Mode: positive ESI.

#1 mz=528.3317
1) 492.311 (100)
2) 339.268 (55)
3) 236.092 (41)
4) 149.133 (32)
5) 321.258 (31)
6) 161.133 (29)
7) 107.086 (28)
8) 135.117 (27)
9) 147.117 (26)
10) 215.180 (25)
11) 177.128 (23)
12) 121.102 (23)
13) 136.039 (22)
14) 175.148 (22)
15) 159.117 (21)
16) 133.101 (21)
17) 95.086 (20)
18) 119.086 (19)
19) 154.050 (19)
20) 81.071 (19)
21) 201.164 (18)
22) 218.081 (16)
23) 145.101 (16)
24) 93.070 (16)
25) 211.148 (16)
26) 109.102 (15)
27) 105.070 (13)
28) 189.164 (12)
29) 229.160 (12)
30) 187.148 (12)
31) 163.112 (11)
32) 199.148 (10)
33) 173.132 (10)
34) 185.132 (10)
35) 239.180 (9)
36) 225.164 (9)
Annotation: Level 3: related to the [M+H]+ ion of Ldopa-hdca, CC(CCC(=O)NC(Cc1ccc(O)c(O)c1)C(=O)O)C1CCC2C3CC(O)C4CC(O)CCC4(C)C3CCC12C, with -C2H4O (-44.0262 Da). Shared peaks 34, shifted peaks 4. Likely C31H45NO6, observed as [M+H]+. The link is tentative. Retention time: 269 s.
Annotated peaks: 81.071 C6H9+; 93.070 C7H9+; 95.086 C7H11+; 105.070 C8H9+; 107.086 C8H11+; 109.102 C8H13+; 119.086 C9H11+; 121.102 C9H13+; 133.101 C10H13+; 135.117 C10H15+; 145.101 C11H13+; 147.117 C11H15+; 149.133 C11H17+; 154.050 C7H8NO3+; 159.117 C12H15+; 161.133 C12H17+; 163.112 C11H15O+; 173.132 C13H17+; 175.148 C13H19+; 177.128 C12H17O+; 185.132 C14H17+; 187.148 C14H19+; 189.164 C14H21+; 199.148 C15H19+; 201.164 C15H21+; 211.148 C16H19+; 215.180 C16H23+; 225.164 C17H21+; 229.160 C16H21O+; 236.092 C12H14NO4+; 239.180 C18H23+; 321.258 C24H33+; 339.268 C24H35O+; 492.311 C31H42NO4+ (2 H2O lost)

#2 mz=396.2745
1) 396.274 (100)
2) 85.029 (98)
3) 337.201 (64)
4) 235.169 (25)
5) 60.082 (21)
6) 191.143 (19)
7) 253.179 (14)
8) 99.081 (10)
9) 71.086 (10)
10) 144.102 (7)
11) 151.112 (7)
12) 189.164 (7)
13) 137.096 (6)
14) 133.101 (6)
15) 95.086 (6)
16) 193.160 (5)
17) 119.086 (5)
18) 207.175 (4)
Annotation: Fragments are those of a acylcarnitine. Mass fits CAR 15:3;O, C22H37NO5, as [M+H]+. Retention time: 269 s.
Annotated peaks: 60.082 C3H10N+; 71.086 C5H11+; 85.029 C4H5O2+; 95.086 C7H11+; 99.081 C6H11O+; 119.086 C9H11+; 133.101 C10H13+; 137.096 C9H13O+; 144.102 C7H14NO2+; 151.112 C10H15O+; 189.164 C14H21+; 191.143 C13H19O+; 193.160 C13H21O+; 207.175 C14H23O+; 235.169 C15H23O2+; 253.179 C15H25O3+; 337.201 C19H29O5+ (C3H9N lost); 396.274 precursor

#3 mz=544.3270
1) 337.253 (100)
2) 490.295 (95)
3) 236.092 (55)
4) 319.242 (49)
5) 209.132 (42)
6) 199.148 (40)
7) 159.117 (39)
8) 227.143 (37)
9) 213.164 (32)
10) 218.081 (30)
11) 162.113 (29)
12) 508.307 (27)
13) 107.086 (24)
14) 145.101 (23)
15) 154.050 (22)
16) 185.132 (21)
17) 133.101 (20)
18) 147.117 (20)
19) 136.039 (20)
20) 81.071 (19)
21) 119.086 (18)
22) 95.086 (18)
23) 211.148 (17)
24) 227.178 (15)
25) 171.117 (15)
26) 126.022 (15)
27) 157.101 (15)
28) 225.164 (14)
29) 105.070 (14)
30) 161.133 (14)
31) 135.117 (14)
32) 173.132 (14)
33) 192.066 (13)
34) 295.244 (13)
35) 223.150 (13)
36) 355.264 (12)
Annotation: C31H46NO7+; most likely C31H45NO7 as [M+H]+. No structure assigned. Likely class: Steroids and steroid derivatives. (p = 0.92). Retention time: 270 s.
Annotated peaks: 81.071 C6H9+; 95.086 C7H11+; 105.070 C8H9+; 107.086 C8H11+; 119.086 C9H11+; 133.101 C10H13+; 135.117 C10H15+; 136.039 C7H6NO2+; 145.101 C11H13+; 147.117 C11H15+; 154.050 C7H8NO3+; 157.101 C12H13+; 159.117 C12H15+; 161.133 C12H17+; 162.113 C7H16NO3+; 171.117 C13H15+; 173.132 C13H17+; 185.132 C14H17+; 192.066 C10H10NO3+; 199.148 C15H19+; 209.132 C16H17+; 211.148 C16H19+; 213.164 C16H21+; 218.081 C12H12NO3+; 223.150 C17H19+; 225.164 C17H21+; 227.143 C16H19O+; 236.092 C12H14NO4+; 319.242 C24H31+; 337.253 C24H33O+; 355.264 C24H35O2+; 490.295 C31H40NO4+ (3 H2O lost); 508.307 C31H42NO5+ (2 H2O lost)
Structure candidates for C31H45NO7 [M+H]+, most likely first: CC(CCC(=O)Nc1ccc(O)c(C(=O)O)c1)C1CCC2C3C(O)CC4CC(O)CCC4(C)C3CC(O)C12C (in silico): 17%; other: 83%

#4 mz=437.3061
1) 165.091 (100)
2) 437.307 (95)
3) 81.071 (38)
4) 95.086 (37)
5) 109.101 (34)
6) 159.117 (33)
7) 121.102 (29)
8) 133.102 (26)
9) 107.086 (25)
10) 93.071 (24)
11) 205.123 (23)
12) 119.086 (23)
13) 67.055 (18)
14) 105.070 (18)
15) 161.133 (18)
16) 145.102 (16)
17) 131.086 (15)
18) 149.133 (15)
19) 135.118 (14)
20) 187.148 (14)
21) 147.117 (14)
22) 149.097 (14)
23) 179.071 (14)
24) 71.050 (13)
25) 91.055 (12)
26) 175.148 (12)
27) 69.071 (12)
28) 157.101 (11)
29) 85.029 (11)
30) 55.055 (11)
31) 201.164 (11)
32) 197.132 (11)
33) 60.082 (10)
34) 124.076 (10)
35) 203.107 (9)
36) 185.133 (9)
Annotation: The ion is C29H41O3+. (p = 0.99). Retention time: 272 s.
Annotated peaks: 55.055 C4H7+; 67.055 C5H7+; 69.071 C5H9+; 71.050 C4H7O+; 81.071 C6H9+; 85.029 C4H5O2+; 91.055 C7H7+; 93.071 C7H9+; 95.086 C7H11+; 105.070 C8H9+; 107.086 C8H11+; 109.101 C8H13+; 119.086 C9H11+; 121.102 C9H13+; 131.086 C10H11+; 133.102 C10H13+; 135.118 C10H15+; 145.102 C11H13+; 147.117 C11H15+; 149.097 C10H13O+; 149.133 C11H17+; 157.101 C12H13+; 159.117 C12H15+; 161.133 C12H17+; 165.091 C10H13O2+; 175.148 C13H19+; 179.071 C10H11O3+; 185.133 C14H17+; 187.148 C14H19+; 201.164 C15H21+; 203.107 C13H15O2+; 205.123 C13H17O2+; 437.307 precursor

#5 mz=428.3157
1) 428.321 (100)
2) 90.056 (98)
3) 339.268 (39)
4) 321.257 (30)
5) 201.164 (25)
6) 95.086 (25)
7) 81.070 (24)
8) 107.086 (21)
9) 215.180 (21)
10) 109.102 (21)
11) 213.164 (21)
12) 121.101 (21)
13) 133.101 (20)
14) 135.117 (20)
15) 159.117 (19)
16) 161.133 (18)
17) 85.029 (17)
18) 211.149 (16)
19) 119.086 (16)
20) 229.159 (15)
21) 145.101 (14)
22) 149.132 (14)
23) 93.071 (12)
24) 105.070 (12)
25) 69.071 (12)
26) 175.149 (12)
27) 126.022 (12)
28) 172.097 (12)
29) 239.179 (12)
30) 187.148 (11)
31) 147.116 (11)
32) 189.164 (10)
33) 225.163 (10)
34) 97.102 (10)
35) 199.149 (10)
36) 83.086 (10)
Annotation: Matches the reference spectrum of Alanine conjugated chenodeoxycholic acid. Formula C27H45NO5, ion [M+H-2H2O]+, structure CC(NC(=O)CCC(C)C1CCC2C3C(O)CC4CC(O)CCC4(C)C3CCC12C)C(=O)O. The spectrum does not separate it from Ala-HDCA (CC(NC(=O)CCC(C)C1CCC2C3CC(O)C4CC(O)CCC4(C)C3CCC12C)C(=O)O). Retention time: 273 s.
Annotated peaks: 81.070 C6H9+; 90.056 C3H8NO2+; 93.071 C7H9+; 95.086 C7H11+; 105.070 C8H9+; 107.086 C8H11+; 109.102 C8H13+; 119.086 C9H11+; 121.101 C9H13+; 133.101 C10H13+; 135.117 C10H15+; 145.101 C11H13+; 147.116 C11H15+; 149.132 C11H17+; 159.117 C12H15+; 161.133 C12H17+; 172.097 C8H14NO3+; 175.149 C13H19+; 187.148 C14H19+; 189.164 C14H21+; 199.149 C15H19+; 201.164 C15H21+; 211.149 C16H19+; 213.164 C16H21+; 215.180 C16H23+; 229.159 C16H21O+; 239.179 C18H23+; 321.257 C24H33+; 339.268 C24H35O+ (C3H7NO2 lost); 428.321 precursor

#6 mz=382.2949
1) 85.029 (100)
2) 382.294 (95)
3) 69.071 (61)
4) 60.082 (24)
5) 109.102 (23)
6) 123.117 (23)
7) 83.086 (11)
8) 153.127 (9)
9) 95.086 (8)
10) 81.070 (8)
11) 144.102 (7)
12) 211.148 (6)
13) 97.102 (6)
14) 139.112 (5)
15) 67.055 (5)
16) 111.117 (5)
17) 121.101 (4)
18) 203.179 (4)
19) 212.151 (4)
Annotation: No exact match. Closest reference: CAR 18:2 ([M+H]+ 424.3421), shifted by -42.0470 (-C3H6). (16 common, 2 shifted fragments) Ion C22H40NO4+, neutral C22H39NO4. Reads as C3H6 fewer (shorter chain). Treat the relationship as a lead only. Retention time: 274 s.
Annotated peaks: 60.082 C3H10N+; 67.055 C5H7+; 69.071 C5H9+; 81.070 C6H9+; 83.086 C6H11+; 85.029 C4H5O2+; 95.086 C7H11+; 97.102 C7H13+; 109.102 C8H13+; 111.117 C8H15+; 121.101 C9H13+; 123.117 C9H15+; 144.102 C7H14NO2+; 203.179 C15H23+; 382.294 precursor

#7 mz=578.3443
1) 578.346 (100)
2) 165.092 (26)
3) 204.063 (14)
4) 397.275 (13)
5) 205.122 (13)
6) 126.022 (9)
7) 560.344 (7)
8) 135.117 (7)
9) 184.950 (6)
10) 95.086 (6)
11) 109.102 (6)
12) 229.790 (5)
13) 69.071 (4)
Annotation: [M+Na]+ of C33H49NO6: Tyr-DCA, CC(CCC(=O)NC(Cc1ccc(O)cc1)C(=O)O)C1CCC2C3CCC4CC(O)CCC4(C)C3CC(O)C12C, or an isomer much like it. Another ion of the same compound would help confirm this. (p = 0.91). Retention time: 274 s.
Annotated peaks: 69.071 C5H9+; 95.086 C7H11+; 109.102 C8H13+; 135.117 C10H15+; 165.092 C10H13O2+; 204.063 C9H11NNaO3+; 205.122 C13H17O2+; 397.275 C26H37O3+; 578.346 precursor

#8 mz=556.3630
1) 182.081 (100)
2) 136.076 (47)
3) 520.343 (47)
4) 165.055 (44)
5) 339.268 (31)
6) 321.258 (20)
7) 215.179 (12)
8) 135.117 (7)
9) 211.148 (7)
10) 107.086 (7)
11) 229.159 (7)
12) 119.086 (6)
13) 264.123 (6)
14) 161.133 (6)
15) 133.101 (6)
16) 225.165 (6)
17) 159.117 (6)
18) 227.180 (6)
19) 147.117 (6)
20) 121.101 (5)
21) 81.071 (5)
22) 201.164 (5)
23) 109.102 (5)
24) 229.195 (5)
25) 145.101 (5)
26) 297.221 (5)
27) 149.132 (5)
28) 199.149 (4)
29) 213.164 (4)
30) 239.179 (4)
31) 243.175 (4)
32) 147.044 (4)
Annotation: [M+H]+ of C33H49NO6: Tyr-DCA, CC(CCC(=O)NC(Cc1ccc(O)cc1)C(=O)O)C1CCC2C3CCC4CC(O)CCC4(C)C3CC(O)C12C, or an isomer much like it. Likely class: Steroids and steroid derivatives. (p = 0.97). Retention time: 274 s.
Annotated peaks: 81.071 C6H9+; 107.086 C8H11+; 109.102 C8H13+; 119.086 C9H11+; 121.101 C9H13+; 133.101 C10H13+; 135.117 C10H15+; 136.076 C8H10NO+; 145.101 C11H13+; 147.044 C9H7O2+; 147.117 C11H15+; 149.132 C11H17+; 159.117 C12H15+; 161.133 C12H17+; 165.055 C9H9O3+; 182.081 C9H12NO3+; 199.149 C15H19+; 201.164 C15H21+; 211.148 C16H19+; 213.164 C16H21+; 215.179 C16H23+; 225.165 C17H21+; 227.180 C17H23+; 229.159 C16H21O+; 229.195 C17H25+; 239.179 C18H23+; 243.175 C17H23O+; 264.123 C14H18NO4+; 297.221 C21H29O+; 321.258 C24H33+; 339.268 C24H35O+; 520.343 C33H46NO4+ (2 H2O lost)
Structure candidates for C33H49NO6 [M+H]+, most likely first: Tyr-DCA, CC(CCC(=O)NC(Cc1ccc(O)cc1)C(=O)O)C1CCC2C3CCC4CC(O)CCC4(C)C3CC(O)C12C: 43%; Tyr-CDCA, CC(CCC(=O)NC(Cc1ccc(O)cc1)C(=O)O)C1CCC2C3C(O)CC4CC(O)CCC4(C)C3CCC12C: 8%; other: 49%

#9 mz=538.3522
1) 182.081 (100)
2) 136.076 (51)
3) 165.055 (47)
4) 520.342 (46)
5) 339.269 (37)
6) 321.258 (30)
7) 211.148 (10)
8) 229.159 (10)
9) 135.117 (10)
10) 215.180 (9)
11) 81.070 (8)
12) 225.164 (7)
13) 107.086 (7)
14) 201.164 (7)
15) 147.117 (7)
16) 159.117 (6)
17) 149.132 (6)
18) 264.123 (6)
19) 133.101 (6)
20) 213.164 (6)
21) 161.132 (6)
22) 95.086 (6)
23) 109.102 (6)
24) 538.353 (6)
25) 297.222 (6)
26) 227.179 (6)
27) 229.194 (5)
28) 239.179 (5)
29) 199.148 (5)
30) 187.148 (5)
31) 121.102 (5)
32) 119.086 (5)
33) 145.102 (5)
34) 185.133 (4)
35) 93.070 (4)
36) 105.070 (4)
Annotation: The ion is C33H48NO5+. Likely class: Steroids and steroid derivatives. (p = 1.00). Retention time: 275 s.
Annotated peaks: 81.070 C6H9+; 93.070 C7H9+; 95.086 C7H11+; 105.070 C8H9+; 107.086 C8H11+; 109.102 C8H13+; 119.086 C9H11+; 121.102 C9H13+; 133.101 C10H13+; 135.117 C10H15+; 136.076 C8H10NO+; 145.102 C11H13+; 147.117 C11H15+; 149.132 C11H17+; 159.117 C12H15+; 161.132 C12H17+; 165.055 C9H9O3+; 182.081 C9H12NO3+; 185.133 C14H17+; 187.148 C14H19+; 199.148 C15H19+; 201.164 C15H21+; 211.148 C16H19+; 213.164 C16H21+; 215.180 C16H23+; 225.164 C17H21+; 227.179 C17H23+; 229.159 C16H21O+; 239.179 C18H23+; 264.123 C14H18NO4+; 297.222 C21H29O+; 321.258 C24H33+; 339.269 C24H35O+; 520.342 C33H46NO4+ (H2O lost); 538.353 precursor

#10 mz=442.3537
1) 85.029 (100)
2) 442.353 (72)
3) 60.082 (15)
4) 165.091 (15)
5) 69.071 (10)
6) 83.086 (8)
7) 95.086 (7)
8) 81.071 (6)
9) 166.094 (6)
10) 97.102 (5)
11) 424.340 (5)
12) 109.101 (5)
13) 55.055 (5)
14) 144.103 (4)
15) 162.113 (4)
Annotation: CAR 18:1;O, C25H47NO5, [M+H]+; acylcarnitine by its class-specific fragments. Retention time: 276 s.
Annotated peaks: 55.055 C4H7+; 60.082 C3H10N+; 69.071 C5H9+; 81.071 C6H9+; 83.086 C6H11+; 85.029 C4H5O2+; 95.086 C7H11+; 97.102 C7H13+; 109.101 C8H13+; 144.103 C7H14NO2+; 162.113 C7H16NO3+; 165.091 C10H13O2+; 442.353 precursor

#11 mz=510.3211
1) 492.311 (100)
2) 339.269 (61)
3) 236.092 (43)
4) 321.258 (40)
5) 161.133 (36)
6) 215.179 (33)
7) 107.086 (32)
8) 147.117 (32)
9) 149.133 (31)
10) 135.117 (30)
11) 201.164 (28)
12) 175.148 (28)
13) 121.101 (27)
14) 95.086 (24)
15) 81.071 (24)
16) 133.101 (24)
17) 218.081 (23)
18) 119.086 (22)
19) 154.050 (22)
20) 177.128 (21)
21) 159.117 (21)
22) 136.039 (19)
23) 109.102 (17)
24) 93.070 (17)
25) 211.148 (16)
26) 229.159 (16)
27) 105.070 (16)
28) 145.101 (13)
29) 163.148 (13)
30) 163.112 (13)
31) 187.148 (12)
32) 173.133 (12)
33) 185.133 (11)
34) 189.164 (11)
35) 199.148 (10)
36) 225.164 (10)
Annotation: Best ion formula, uncertain: C31H44NO5+. (p = 0.80). Retention time: 276 s.
Annotated peaks: 81.071 C6H9+; 93.070 C7H9+; 95.086 C7H11+; 105.070 C8H9+; 107.086 C8H11+; 109.102 C8H13+; 119.086 C9H11+; 121.101 C9H13+; 133.101 C10H13+; 135.117 C10H15+; 136.039 C7H6NO2+; 145.101 C11H13+; 147.117 C11H15+; 149.133 C11H17+; 154.050 C7H8NO3+; 159.117 C12H15+; 161.133 C12H17+; 163.112 C11H15O+; 163.148 C12H19+; 173.133 C13H17+; 175.148 C13H19+; 177.128 C12H17O+; 185.133 C14H17+; 187.148 C14H19+; 189.164 C14H21+; 199.148 C15H19+; 201.164 C15H21+; 211.148 C16H19+; 215.179 C16H23+; 218.081 C12H12NO3+; 225.164 C17H21+; 229.159 C16H21O+; 236.092 C12H14NO4+; 321.258 C24H33+; 339.269 C24H35O+; 492.311 C31H42NO4+ (H2O lost)

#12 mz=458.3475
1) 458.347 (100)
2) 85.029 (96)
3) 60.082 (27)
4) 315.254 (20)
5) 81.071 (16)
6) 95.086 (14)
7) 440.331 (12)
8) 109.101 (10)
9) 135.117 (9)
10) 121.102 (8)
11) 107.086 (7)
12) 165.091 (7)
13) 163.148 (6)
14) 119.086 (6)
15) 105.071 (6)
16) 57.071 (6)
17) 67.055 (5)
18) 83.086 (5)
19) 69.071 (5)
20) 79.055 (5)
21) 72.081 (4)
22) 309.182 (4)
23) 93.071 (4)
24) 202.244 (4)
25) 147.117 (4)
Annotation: acylcarnitine; CAR 18:1;O2; C25H47NO6; [M+H]+. Only the carbons, unsaturation and extra oxygens of the chain are known. Retention time: 277 s.
Annotated peaks: 57.071 C4H9+; 60.082 C3H10N+; 67.055 C5H7+; 69.071 C5H9+; 72.081 C4H10N+; 79.055 C6H7+; 81.071 C6H9+; 83.086 C6H11+; 85.029 C4H5O2+; 93.071 C7H9+; 95.086 C7H11+; 105.071 C8H9+; 107.086 C8H11+; 109.101 C8H13+; 119.086 C9H11+; 121.102 C9H13+; 135.117 C10H15+; 147.117 C11H15+; 163.148 C12H19+; 165.091 C10H13O2+; 315.254 C18H35O4+; 458.347 precursor

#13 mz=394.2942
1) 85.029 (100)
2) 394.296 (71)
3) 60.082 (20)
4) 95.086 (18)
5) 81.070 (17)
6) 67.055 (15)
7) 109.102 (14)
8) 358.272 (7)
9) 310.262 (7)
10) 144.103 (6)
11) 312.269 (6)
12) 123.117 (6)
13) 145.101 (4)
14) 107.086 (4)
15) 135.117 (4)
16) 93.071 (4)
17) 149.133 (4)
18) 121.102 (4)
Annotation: Lipid: CAR 16:3 (C23H39NO4, [M+H]+). Retention time: 278 s.
Annotated peaks: 60.082 C3H10N+; 67.055 C5H7+; 81.070 C6H9+; 85.029 C4H5O2+; 93.071 C7H9+; 95.086 C7H11+; 107.086 C8H11+; 109.102 C8H13+; 121.102 C9H13+; 123.117 C9H15+; 135.117 C10H15+; 144.103 C7H14NO2+; 145.101 C11H13+; 149.133 C11H17+; 312.269 C22H34N+ (CH6O4 lost); 394.296 precursor

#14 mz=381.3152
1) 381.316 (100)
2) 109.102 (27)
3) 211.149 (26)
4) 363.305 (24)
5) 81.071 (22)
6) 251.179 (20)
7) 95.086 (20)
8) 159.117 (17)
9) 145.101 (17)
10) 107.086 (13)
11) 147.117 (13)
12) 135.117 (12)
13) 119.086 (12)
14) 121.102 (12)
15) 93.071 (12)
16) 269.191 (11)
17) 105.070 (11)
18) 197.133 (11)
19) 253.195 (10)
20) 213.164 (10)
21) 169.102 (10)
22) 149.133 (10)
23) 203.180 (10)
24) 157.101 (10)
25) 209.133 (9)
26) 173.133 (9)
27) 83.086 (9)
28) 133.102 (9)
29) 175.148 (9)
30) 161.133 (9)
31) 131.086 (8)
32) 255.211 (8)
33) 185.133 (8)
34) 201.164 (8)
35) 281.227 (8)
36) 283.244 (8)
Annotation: The ion is C27H41O+. (p = 1.00). Retention time: 279 s.
Annotated peaks: 81.071 C6H9+; 83.086 C6H11+; 93.071 C7H9+; 95.086 C7H11+; 105.070 C8H9+; 107.086 C8H11+; 109.102 C8H13+; 119.086 C9H11+; 121.102 C9H13+; 131.086 C10H11+; 133.102 C10H13+; 135.117 C10H15+; 145.101 C11H13+; 147.117 C11H15+; 149.133 C11H17+; 157.101 C12H13+; 159.117 C12H15+; 161.133 C12H17+; 169.102 C13H13+; 173.133 C13H17+; 175.148 C13H19+; 185.133 C14H17+; 197.133 C15H17+; 201.164 C15H21+; 203.180 C15H23+; 209.133 C16H17+; 211.149 C16H19+; 213.164 C16H21+; 253.195 C19H25+; 255.211 C19H27+; 269.191 C19H25O+; 281.227 C21H29+; 363.305 C27H39+ (H2O lost); 381.316 precursor

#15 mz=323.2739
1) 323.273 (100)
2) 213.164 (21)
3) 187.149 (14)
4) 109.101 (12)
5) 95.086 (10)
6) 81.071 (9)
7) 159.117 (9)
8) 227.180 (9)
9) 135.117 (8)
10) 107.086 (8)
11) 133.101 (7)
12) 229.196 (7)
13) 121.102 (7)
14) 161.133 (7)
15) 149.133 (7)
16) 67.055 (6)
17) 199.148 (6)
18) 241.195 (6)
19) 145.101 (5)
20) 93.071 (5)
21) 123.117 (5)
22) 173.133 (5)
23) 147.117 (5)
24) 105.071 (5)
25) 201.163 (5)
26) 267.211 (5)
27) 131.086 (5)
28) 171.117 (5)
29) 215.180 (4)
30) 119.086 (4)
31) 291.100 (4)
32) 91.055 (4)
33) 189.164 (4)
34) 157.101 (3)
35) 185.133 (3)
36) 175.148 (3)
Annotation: The ion is C24H35+. (p = 0.94). Retention time: 280 s.
Annotated peaks: 67.055 C5H7+; 81.071 C6H9+; 91.055 C7H7+; 93.071 C7H9+; 95.086 C7H11+; 105.071 C8H9+; 107.086 C8H11+; 109.101 C8H13+; 119.086 C9H11+; 121.102 C9H13+; 123.117 C9H15+; 131.086 C10H11+; 133.101 C10H13+; 135.117 C10H15+; 145.101 C11H13+; 147.117 C11H15+; 149.133 C11H17+; 157.101 C12H13+; 159.117 C12H15+; 161.133 C12H17+; 171.117 C13H15+; 173.133 C13H17+; 175.148 C13H19+; 185.133 C14H17+; 187.149 C14H19+; 189.164 C14H21+; 199.148 C15H19+; 213.164 C16H21+; 215.180 C16H23+; 227.180 C17H23+ (C7H12 lost); 229.196 C17H25+ (C7H10 lost); 241.195 C18H25+ (C6H10 lost); 267.211 C20H27+ (C4H8 lost); 323.273 precursor

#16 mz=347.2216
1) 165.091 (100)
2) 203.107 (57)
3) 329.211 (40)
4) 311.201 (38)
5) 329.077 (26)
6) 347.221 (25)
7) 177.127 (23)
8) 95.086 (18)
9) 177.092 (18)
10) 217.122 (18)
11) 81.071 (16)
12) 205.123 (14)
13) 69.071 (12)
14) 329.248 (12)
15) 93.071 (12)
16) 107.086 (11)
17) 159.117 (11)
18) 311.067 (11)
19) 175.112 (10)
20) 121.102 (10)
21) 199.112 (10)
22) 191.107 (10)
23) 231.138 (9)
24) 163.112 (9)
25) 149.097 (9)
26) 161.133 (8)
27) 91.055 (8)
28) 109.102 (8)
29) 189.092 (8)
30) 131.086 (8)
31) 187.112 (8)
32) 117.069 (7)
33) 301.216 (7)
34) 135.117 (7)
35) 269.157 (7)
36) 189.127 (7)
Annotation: C21H31O4+; most likely C21H30O4 as [M+H]+. No structure assigned. (p = 0.93). Retention time: 281 s.
Annotated peaks: 69.071 C5H9+; 81.071 C6H9+; 91.055 C7H7+; 93.071 C7H9+; 95.086 C7H11+; 107.086 C8H11+; 109.102 C8H13+; 117.069 C9H9+; 121.102 C9H13+; 131.086 C10H11+; 135.117 C10H15+; 149.097 C10H13O+; 159.117 C12H15+; 161.133 C12H17+; 163.112 C11H15O+; 165.091 C10H13O2+; 175.112 C12H15O+; 177.092 C11H13O2+; 177.127 C12H17O+; 187.112 C13H15O+; 189.092 C12H13O2+; 189.127 C13H17O+; 191.107 C12H15O2+; 199.112 C14H15O+; 203.107 C13H15O2+; 205.123 C13H17O2+; 217.122 C14H17O2+; 231.138 C15H19O2+; 301.216 C20H29O2+ (CH2O2 lost); 311.201 C21H27O2+ (2 H2O lost); 329.211 C21H29O3+ (H2O lost); 347.221 precursor
Structure candidates for C21H30O4 [M+H]+, most likely first: Cc1c(C)c2c(c(C)c1O)C=CC(C)(CCCC(C)CCC(=O)O)O2 (in silico): 13%; other: 87%

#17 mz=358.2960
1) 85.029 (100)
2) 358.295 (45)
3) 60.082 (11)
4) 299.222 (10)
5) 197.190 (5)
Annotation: CAR 13:0, C20H39NO4, [M+H]+; acylcarnitine by its class-specific fragments. Branching and the place of the chain on the backbone are not determined. Retention time: 282 s.
Annotated peaks: 60.082 C3H10N+; 85.029 C4H5O2+; 197.190 C13H25O+; 299.222 C17H31O4+ (C3H9N lost); 358.295 precursor

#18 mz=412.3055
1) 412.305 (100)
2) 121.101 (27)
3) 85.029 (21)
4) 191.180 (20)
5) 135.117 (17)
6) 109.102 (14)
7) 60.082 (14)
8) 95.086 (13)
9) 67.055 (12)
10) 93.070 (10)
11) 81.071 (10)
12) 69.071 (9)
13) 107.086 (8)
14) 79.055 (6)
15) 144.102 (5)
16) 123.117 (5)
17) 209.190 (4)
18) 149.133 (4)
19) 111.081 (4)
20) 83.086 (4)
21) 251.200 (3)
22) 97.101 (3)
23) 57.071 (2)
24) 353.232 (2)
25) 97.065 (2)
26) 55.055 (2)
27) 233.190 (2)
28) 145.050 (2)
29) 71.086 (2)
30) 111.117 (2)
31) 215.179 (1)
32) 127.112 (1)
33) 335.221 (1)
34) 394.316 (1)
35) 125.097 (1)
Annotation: Fragments are those of a acylcarnitine. Mass fits CAR 16:2;O, C23H41NO5, as [M+H]+. Only the carbons, unsaturation and extra oxygens of the chain are known. Retention time: 284 s.
Annotated peaks: 55.055 C4H7+; 57.071 C4H9+; 60.082 C3H10N+; 67.055 C5H7+; 69.071 C5H9+; 71.086 C5H11+; 79.055 C6H7+; 81.071 C6H9+; 83.086 C6H11+; 85.029 C4H5O2+; 93.070 C7H9+; 95.086 C7H11+; 97.065 C6H9O+; 97.101 C7H13+; 107.086 C8H11+; 109.102 C8H13+; 111.081 C7H11O+; 111.117 C8H15+; 121.101 C9H13+; 123.117 C9H15+; 125.097 C8H13O+; 127.112 C8H15O+; 135.117 C10H15+; 144.102 C7H14NO2+; 145.050 C6H9O4+; 149.133 C11H17+; 191.180 C14H23+; 209.190 C14H25O+; 215.179 C16H23+; 233.190 C16H25O+; 251.200 C16H27O2+; 335.221 C20H31O4+ (C3H11NO lost); 353.232 C20H33O5+ (C3H9N lost); 412.305 precursor

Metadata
Source: Homo sapiens
Mass spectrometer: Q Exactive
Time: visit T3
Material: feces
Treatment: anti-inflammatory diet
Extract: methanol-water (1:1)
Clinical group: rheumatoid arthritis
Method: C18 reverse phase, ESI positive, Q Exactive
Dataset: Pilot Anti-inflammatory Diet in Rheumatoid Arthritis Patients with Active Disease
